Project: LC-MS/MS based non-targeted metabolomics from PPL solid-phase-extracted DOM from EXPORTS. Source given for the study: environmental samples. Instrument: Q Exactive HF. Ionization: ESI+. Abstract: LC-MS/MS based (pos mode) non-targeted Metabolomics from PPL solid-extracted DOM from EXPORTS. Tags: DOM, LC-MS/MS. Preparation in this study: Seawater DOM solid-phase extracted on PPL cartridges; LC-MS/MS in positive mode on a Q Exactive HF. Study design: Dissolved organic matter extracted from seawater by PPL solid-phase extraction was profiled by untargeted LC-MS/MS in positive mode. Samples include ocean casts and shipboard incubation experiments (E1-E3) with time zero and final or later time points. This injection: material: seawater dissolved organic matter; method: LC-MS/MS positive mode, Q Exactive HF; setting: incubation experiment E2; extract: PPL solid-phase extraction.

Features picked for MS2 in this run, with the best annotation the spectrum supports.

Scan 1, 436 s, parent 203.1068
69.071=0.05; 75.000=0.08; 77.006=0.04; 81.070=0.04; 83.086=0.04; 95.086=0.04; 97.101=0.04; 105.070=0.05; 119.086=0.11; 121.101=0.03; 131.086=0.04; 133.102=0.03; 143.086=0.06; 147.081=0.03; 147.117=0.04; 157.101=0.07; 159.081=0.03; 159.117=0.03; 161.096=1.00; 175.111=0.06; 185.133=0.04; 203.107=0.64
Composition C13H15O2+; not identified further. (p = 1.00).
Peaks: 203.107 = precursor; 175.111 = C12H15O+ (CO lost); 161.096 = C11H13O+ (C2H2O lost); 147.117 = C11H15+ (C2O2 lost); 143.086 = C11H11+ (C2H4O2 lost); 119.086 = C9H11+ (C4H4O2 lost); 105.070 = C8H9+ (C5H6O2 lost); 95.086 = C7H11+; 83.086 = C6H11+; 69.071 = C5H9+

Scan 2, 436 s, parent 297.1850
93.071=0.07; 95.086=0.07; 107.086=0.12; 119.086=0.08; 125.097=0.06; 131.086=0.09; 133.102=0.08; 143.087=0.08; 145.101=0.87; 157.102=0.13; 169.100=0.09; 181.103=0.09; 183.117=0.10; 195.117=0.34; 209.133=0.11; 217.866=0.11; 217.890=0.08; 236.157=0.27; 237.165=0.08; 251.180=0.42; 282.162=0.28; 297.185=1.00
Composition C20H25O2+; not identified further. Class: Prenol lipids. (p = 1.00).
Peaks: 297.185 = precursor; 282.162 = C19H22O2+•; 251.180 = C19H23+ (CH2O2 lost); 237.165 = C18H21+ (C2H4O2 lost); 236.157 = C18H20+•; 209.133 = C16H17+ (C4H8O2 lost); 195.117 = C15H15+; 183.117 = C14H15+; 157.102 = C12H13+; 145.101 = C11H13+; 143.087 = C11H11+; 133.102 = C10H13+; 131.086 = C10H11+; 125.097 = C8H13O+; 119.086 = C9H11+; 107.086 = C8H11+; 95.086 = C7H11+; 93.071 = C7H9+

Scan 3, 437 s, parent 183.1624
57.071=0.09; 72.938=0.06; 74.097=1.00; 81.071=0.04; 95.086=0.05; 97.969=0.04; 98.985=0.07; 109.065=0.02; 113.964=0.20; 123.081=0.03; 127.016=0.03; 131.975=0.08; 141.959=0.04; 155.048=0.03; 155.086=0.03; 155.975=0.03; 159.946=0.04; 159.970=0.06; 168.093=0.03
Unassigned.

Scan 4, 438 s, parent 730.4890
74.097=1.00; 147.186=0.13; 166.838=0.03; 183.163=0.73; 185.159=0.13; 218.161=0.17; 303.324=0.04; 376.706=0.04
No annotation.

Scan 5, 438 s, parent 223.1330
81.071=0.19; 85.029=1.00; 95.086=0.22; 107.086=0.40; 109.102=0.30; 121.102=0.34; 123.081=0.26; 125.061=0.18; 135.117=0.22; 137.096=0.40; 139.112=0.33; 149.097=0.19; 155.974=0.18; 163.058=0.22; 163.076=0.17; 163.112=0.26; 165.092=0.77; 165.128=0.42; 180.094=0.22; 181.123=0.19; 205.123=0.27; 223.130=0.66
Unknown.

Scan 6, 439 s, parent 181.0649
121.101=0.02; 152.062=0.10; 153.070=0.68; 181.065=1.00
Composition C13H9O+; not identified further. (p = 1.00).
Peaks: 181.065 = precursor; 153.070 = C12H9+ (CO lost); 152.062 = C12H8+•

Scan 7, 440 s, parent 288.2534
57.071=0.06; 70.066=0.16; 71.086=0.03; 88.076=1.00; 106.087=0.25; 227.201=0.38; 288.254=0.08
Putatively Lauryl diethanolamide (C16H33NO3, [M+H]+): CCCCCCCCCCCC(=O)N(CCO)CCO Branching and double-bond position are not determined by this spectrum. Belongs to Lipids and lipid-like molecules > Fatty Acyls.
Peaks: 288.254 = precursor; 227.201 = C14H27O2+ (C2H7NO lost); 106.087 = C4H12NO2+; 88.076 = C4H10NO+; 71.086 = C5H11+; 70.066 = C4H8N+

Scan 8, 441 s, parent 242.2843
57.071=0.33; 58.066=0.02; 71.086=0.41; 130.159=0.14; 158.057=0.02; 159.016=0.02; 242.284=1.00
Composition C16H36N+; not identified further. Class: Organonitrogen compounds. (p = 1.00).
Peaks: 242.284 = precursor; 130.159 = C8H20N+; 71.086 = C5H11+; 58.066 = C3H8N+; 57.071 = C4H9+

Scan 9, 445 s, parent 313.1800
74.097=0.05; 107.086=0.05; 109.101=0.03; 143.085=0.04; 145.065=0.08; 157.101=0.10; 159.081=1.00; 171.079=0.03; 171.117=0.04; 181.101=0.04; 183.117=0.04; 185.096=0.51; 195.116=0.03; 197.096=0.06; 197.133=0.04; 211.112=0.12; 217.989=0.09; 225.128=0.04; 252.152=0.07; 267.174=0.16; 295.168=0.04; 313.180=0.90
Composition C20H25O3+; not identified further. Class: Prenol lipids. (p = 1.00).
Peaks: 313.180 = precursor; 211.112 = C15H15O+; 197.133 = C15H17+; 197.096 = C14H13O+; 185.096 = C13H13O+; 183.117 = C14H15+; 171.117 = C13H15+; 159.081 = C11H11O+; 157.101 = C12H13+; 145.065 = C10H9O+; 107.086 = C8H11+

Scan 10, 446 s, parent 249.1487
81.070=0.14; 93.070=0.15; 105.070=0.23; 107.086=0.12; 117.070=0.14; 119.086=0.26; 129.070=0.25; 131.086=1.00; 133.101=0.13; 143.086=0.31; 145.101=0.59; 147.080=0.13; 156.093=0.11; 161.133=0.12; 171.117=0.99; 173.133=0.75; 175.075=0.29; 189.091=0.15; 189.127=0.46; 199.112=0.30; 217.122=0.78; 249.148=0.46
Ion C15H21O3+, likely [M+H]+ of C15H20O3; structure open. (p = 0.73).
Peaks: 249.148 = precursor; 217.122 = C14H17O2+ (CH4O lost); 199.112 = C14H15O+ (CH6O2 lost); 189.127 = C13H17O+ (C2H4O2 lost); 189.091 = C12H13O2+ (C3H8O lost); 175.075 = C11H11O2+ (C4H10O lost); 173.133 = C13H17+ (C2H4O3 lost); 171.117 = C13H15+ (C2H6O3 lost); 161.133 = C12H17+ (C3H4O3 lost); 147.080 = C10H11O+; 145.101 = C11H13+; 143.086 = C11H11+; 133.101 = C10H13+; 131.086 = C10H11+; 129.070 = C10H9+; 119.086 = C9H11+; 117.070 = C9H9+; 107.086 = C8H11+; 105.070 = C8H9+; 93.070 = C7H9+; 81.070 = C6H9+

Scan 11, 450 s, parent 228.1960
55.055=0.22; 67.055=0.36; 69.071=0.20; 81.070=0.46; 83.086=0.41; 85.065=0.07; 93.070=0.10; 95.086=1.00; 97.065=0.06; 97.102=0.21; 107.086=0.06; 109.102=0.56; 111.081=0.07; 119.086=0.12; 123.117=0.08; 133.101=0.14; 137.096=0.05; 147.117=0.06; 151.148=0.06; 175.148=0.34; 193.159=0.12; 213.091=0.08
Composition C13H26NO2+; not identified further. Class: Fatty Acyls. (p = 1.00).
Peaks: 193.159 = C13H21O+ (H2O + NH3 lost); 175.148 = C13H19+ (2 H2O + NH3 lost); 151.148 = C11H19+ (C2H7NO2 lost); 147.117 = C11H15+ (C2H11NO2 lost); 133.101 = C10H13+ (C3H13NO2 lost); 123.117 = C9H15+; 119.086 = C9H11+; 111.081 = C7H11O+; 109.102 = C8H13+; 107.086 = C8H11+; 97.102 = C7H13+; 97.065 = C6H9O+; 95.086 = C7H11+; 93.070 = C7H9+; 85.065 = C5H9O+; 83.086 = C6H11+; 81.070 = C6H9+; 69.071 = C5H9+; 67.055 = C5H7+; 55.055 = C4H7+

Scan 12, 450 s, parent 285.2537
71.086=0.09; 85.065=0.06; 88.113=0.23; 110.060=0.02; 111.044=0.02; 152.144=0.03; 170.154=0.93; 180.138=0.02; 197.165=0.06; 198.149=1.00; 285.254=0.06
Composition C16H33N2O2+; not identified further. Class: Fatty Acyls. (p = 1.00).
Peaks: 285.254 = precursor; 198.149 = C11H20NO2+ (C5H13N lost); 197.165 = C11H21N2O+ (C5H12O lost); 170.154 = C10H20NO+; 88.113 = C5H14N+; 85.065 = C5H9O+; 71.086 = C5H11+

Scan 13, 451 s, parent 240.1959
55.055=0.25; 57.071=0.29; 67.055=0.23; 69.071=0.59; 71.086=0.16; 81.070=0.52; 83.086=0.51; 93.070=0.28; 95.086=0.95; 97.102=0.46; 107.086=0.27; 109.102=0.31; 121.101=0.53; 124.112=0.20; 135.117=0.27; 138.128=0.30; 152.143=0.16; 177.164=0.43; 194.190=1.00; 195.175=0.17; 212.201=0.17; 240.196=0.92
Composition C14H26NO2+; not identified further. (p = 1.00).
Possible structures (probability): 14-amino-14-oxotetradecanoic acid, NC(=O)CCCCCCCCCCCCC(=O)O as [M+H-H2O]+ (in silico), p=11%; azacyclopentadecane-2,15-dione, O=C1CCCCCCCCCCCCC(=O)N1 as [M+H]+, p=9%; 13-cyanotridecanoic acid, N#CCCCCCCCCCCCCC(=O)O as [M+H]+, p=5%; none of these, p=75%
Peaks: 240.196 = precursor; 212.201 = C13H26NO+ (CO lost); 195.175 = C13H23O+ (CH3NO lost); 194.190 = C13H24N+ (CH2O2 lost); 177.164 = C13H21+ (CH5NO2 lost); 152.143 = C10H18N+ (C4H8O2 lost); 138.128 = C9H16N+; 135.117 = C10H15+; 124.112 = C8H14N+; 121.101 = C9H13+; 109.102 = C8H13+; 107.086 = C8H11+; 97.102 = C7H13+; 95.086 = C7H11+; 93.070 = C7H9+; 83.086 = C6H11+; 81.070 = C6H9+; 71.086 = C5H11+; 69.071 = C5H9+; 67.055 = C5H7+; 57.071 = C4H9+; 55.055 = C4H7+

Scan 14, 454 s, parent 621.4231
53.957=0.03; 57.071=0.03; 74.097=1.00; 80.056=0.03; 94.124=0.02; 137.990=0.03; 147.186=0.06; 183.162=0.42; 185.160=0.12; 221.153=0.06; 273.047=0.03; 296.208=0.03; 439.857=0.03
Not annotated.

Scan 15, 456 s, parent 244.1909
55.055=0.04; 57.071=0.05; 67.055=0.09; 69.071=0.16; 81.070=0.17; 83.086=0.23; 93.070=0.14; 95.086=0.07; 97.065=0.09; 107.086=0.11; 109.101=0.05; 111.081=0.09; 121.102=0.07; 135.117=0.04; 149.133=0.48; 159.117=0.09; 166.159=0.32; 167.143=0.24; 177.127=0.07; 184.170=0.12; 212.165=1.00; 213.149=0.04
Ion C13H26NO3+, likely [M+H]+ of C13H25NO3; structure open. Class: Fatty Acyls. (p = 0.98).
Peaks: 213.149 = C12H21O3+ (CH5N lost); 212.165 = C12H22NO2+ (CH4O lost); 184.170 = C11H22NO+ (C2H4O2 lost); 177.127 = C12H17O+ (CH9NO2 lost); 167.143 = C11H19O+ (C2H7NO2 lost); 166.159 = C11H20N+ (C2H6O3 lost); 159.117 = C12H15+ (CH11NO3 lost); 149.133 = C11H17+ (C2H9NO3 lost); 135.117 = C10H15+; 121.102 = C9H13+; 111.081 = C7H11O+; 109.101 = C8H13+; 107.086 = C8H11+; 97.065 = C6H9O+; 95.086 = C7H11+; 93.070 = C7H9+; 83.086 = C6H11+; 81.070 = C6H9+; 69.071 = C5H9+; 67.055 = C5H7+; 57.071 = C4H9+; 55.055 = C4H7+

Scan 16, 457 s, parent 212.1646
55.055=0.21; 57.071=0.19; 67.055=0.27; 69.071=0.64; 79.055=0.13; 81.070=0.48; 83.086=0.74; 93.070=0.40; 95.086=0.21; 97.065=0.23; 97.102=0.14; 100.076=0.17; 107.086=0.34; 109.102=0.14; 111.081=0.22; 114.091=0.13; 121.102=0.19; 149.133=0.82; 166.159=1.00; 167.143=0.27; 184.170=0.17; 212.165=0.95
Level 3: related to the [M+H-H2O]+ ion of Dodecanedioic acid, O=C(O)CCCCCCCCCCC(=O)O, with +HN -O (-0.9840 Da). Ion formula C12H22NO2+. Suggests O replaced by NH (such as acid to amide). The formula is firmer than the structure. Possibly an in-source product of 15.
Peaks: 212.165 = precursor; 167.143 = C11H19O+ (CH3NO lost); 166.159 = C11H20N+ (CH2O2 lost); 149.133 = C11H17+ (CH5NO2 lost); 121.102 = C9H13+ (C3H9NO2 lost); 114.091 = C6H12NO+ (C6H10O lost); 111.081 = C7H11O+; 109.102 = C8H13+; 107.086 = C8H11+; 97.102 = C7H13+; 97.065 = C6H9O+; 95.086 = C7H11+; 93.070 = C7H9+; 83.086 = C6H11+; 81.070 = C6H9+; 79.055 = C6H7+; 69.071 = C5H9+; 67.055 = C5H7+; 57.071 = C4H9+; 55.055 = C4H7+

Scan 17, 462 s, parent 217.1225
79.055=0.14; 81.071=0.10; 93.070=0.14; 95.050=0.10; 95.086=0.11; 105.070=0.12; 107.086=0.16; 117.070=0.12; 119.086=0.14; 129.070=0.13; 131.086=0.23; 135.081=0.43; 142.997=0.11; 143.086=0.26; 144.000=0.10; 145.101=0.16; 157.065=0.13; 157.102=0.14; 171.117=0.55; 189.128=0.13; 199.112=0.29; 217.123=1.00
Composition C14H17O2+; not identified further. (p = 1.00).
Peaks: 217.123 = precursor; 199.112 = C14H15O+ (H2O lost); 189.128 = C13H17O+ (CO lost); 171.117 = C13H15+ (CH2O2 lost); 157.102 = C12H13+ (C2H4O2 lost); 157.065 = C11H9O+ (C3H8O lost); 145.101 = C11H13+ (C3H4O2 lost); 143.086 = C11H11+ (C3H6O2 lost); 135.081 = C9H11O+ (C5H6O lost); 131.086 = C10H11+ (C4H6O2 lost); 129.070 = C10H9+ (C4H8O2 lost); 119.086 = C9H11+ (C5H6O2 lost); 117.070 = C9H9+; 107.086 = C8H11+; 105.070 = C8H9+; 95.086 = C7H11+; 95.050 = C6H7O+; 93.070 = C7H9+; 81.071 = C6H9+; 79.055 = C6H7+

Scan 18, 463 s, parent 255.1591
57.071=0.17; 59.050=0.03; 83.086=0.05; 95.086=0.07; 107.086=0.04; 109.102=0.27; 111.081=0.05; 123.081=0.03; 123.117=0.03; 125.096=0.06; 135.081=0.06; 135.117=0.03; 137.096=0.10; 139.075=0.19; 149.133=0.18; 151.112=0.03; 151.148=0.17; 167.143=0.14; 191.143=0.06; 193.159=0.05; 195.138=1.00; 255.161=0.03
Composition C14H23O4+; not identified further. (p = 0.99).
Peaks: 255.161 = precursor; 195.138 = C12H19O2+ (C2H4O2 lost); 193.159 = C13H21O+ (CH2O3 lost); 191.143 = C13H19O+ (CH2O2 + H2O lost); 167.143 = C11H19O+ (C3H4O3 lost); 151.148 = C11H19+; 149.133 = C11H17+; 139.075 = C8H11O2+; 137.096 = C9H13O+; 135.081 = C9H11O+; 125.096 = C8H13O+; 111.081 = C7H11O+; 109.102 = C8H13+; 107.086 = C8H11+; 95.086 = C7H11+; 83.086 = C6H11+; 57.071 = C4H9+

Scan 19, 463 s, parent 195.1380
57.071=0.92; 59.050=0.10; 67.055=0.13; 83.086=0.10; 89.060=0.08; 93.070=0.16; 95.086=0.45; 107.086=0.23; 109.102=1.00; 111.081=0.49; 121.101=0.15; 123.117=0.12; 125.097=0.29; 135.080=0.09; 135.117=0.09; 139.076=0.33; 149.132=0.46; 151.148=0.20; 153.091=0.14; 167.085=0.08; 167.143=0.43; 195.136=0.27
Composition C12H19O2+; not identified further. (p = 1.00).
Peaks: 167.143 = C11H19O+ (CO lost); 153.091 = C9H13O2+ (C3H6 lost); 151.148 = C11H19+ (CO2 lost); 149.132 = C11H17+ (CH2O2 lost); 139.076 = C8H11O2+ (C4H8 lost); 135.117 = C10H15+ (C2H4O2 lost); 135.080 = C9H11O+ (C3H8O lost); 125.097 = C8H13O+ (C4H6O lost); 123.117 = C9H15+ (C3H4O2 lost); 121.101 = C9H13+ (C3H6O2 lost); 111.081 = C7H11O+ (C5H8O lost); 109.102 = C8H13+ (C4H6O2 lost); 107.086 = C8H11+ (C4H8O2 lost); 95.086 = C7H11+; 93.070 = C7H9+; 83.086 = C6H11+; 67.055 = C5H7+; 59.050 = C3H7O+; 57.071 = C4H9+

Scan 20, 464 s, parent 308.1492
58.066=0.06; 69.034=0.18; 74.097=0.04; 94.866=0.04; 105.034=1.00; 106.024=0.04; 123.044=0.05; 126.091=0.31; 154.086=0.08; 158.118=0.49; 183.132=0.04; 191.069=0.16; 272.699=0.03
Composition C16H22NO5+; not identified further. Class: Carboxylic acids and derivatives. (p = 0.99).
Peaks: 158.118 = C8H16NO2+; 154.086 = C8H12NO2+; 126.091 = C7H12NO+; 123.044 = C7H7O2+; 105.034 = C7H5O+; 69.034 = C4H5O+; 58.066 = C3H8N+

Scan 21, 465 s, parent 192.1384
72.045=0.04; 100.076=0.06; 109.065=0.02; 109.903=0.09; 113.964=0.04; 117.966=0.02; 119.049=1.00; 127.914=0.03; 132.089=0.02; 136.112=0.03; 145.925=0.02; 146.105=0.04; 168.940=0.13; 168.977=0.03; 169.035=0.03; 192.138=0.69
Composition C12H18NO+; not identified further. Class: Benzene and substituted derivatives. (p = 1.00).
Peaks: 192.138 = precursor; 119.049 = C8H7O+ (C4H11N lost); 100.076 = C5H10NO+ (C7H8 lost); 72.045 = C3H6NO+

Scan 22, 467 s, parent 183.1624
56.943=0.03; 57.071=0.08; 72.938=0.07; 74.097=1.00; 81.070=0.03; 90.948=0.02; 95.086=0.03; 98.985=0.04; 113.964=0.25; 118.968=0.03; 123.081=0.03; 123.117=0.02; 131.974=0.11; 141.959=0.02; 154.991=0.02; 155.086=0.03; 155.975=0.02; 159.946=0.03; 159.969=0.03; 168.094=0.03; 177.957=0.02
No annotation.

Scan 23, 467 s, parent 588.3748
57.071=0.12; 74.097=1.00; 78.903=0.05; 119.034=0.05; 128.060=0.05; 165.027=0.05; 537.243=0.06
No annotation.

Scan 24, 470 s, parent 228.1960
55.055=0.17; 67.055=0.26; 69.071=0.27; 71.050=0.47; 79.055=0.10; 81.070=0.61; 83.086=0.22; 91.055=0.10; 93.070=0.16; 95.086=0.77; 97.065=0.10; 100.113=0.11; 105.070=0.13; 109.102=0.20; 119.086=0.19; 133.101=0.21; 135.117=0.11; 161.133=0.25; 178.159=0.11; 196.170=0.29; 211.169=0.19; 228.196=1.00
Ion C13H26NO2+, likely [M+H]+ of C13H25NO2; structure open. (p = 0.86).
Peaks: 228.196 = precursor; 211.169 = C13H23O2+ (NH3 lost); 196.170 = C12H22NO+ (CH4O lost); 178.159 = C12H20N+ (CH6O2 lost); 161.133 = C12H17+ (CH9NO2 lost); 135.117 = C10H15+ (C3H11NO2 lost); 133.101 = C10H13+ (C3H13NO2 lost); 119.086 = C9H11+; 109.102 = C8H13+; 105.070 = C8H9+; 100.113 = C6H14N+; 97.065 = C6H9O+; 95.086 = C7H11+; 93.070 = C7H9+; 91.055 = C7H7+; 83.086 = C6H11+; 81.070 = C6H9+; 79.055 = C6H7+; 71.050 = C4H7O+; 69.071 = C5H9+; 67.055 = C5H7+; 55.055 = C4H7+

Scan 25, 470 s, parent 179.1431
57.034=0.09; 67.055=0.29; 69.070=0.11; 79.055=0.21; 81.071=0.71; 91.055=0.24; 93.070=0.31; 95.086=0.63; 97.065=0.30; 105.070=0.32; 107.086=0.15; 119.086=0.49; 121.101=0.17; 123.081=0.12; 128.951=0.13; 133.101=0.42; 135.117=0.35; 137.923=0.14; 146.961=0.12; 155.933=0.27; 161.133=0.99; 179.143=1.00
Composition C12H19O+; not identified further. (p = 1.00).
Possible structures for C12H18O [M+H]+ (probability): 2-(cyclohexen-1-yl)cyclohexan-1-one, O=C1CCCCC1C1=CCCCC1, p=11%; none of these, p=89%
Peaks: 179.143 = precursor; 161.133 = C12H17+ (H2O lost); 135.117 = C10H15+ (C2H4O lost); 133.101 = C10H13+ (C2H6O lost); 123.081 = C8H11O+ (C4H8 lost); 121.101 = C9H13+ (C3H6O lost); 119.086 = C9H11+ (C3H8O lost); 107.086 = C8H11+ (C4H8O lost); 105.070 = C8H9+ (C4H10O lost); 97.065 = C6H9O+ (C6H10 lost); 95.086 = C7H11+ (C5H8O lost); 93.070 = C7H9+ (C5H10O lost); 91.055 = C7H7+ (C5H12O lost); 81.071 = C6H9+ (C6H10O lost); 79.055 = C6H7+; 69.070 = C5H9+; 67.055 = C5H7+; 57.034 = C3H5O+
